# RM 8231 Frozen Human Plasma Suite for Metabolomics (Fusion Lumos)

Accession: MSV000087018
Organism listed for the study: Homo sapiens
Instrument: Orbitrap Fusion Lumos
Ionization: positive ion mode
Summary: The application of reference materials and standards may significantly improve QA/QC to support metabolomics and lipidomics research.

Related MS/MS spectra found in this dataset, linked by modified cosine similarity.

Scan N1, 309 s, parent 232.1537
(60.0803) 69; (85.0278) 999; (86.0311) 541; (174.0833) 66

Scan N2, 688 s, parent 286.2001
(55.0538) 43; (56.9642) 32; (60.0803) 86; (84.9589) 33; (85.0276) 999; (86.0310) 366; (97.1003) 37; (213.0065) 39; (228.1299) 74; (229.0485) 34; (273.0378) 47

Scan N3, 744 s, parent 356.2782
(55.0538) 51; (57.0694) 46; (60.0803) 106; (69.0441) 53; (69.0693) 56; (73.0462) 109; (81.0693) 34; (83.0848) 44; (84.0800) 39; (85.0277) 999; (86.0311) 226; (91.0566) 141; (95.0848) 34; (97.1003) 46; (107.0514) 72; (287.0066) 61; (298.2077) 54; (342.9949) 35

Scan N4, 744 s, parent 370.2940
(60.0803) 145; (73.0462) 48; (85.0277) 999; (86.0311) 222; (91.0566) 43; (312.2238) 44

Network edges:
N1 to N4: +138.1403, +C10H18
N1 to N2: +54.0464, +C4H6
N3 to N4: +14.0158, +CH2

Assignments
N1: [M+H]+ of CAR 4:0, C11H21NO4 (rule-based lipid annotation).
N4: The ion is C21H40NO4+. Likely class: Fatty Acyls.
N2: Level 3: CAR 8:1 | C15H27NO4 | [M+H]+. The chain is known only by its carbons and double bonds.
N3: [M+H]+ of CAR 13:1, C20H37NO4 (rule-based lipid annotation).
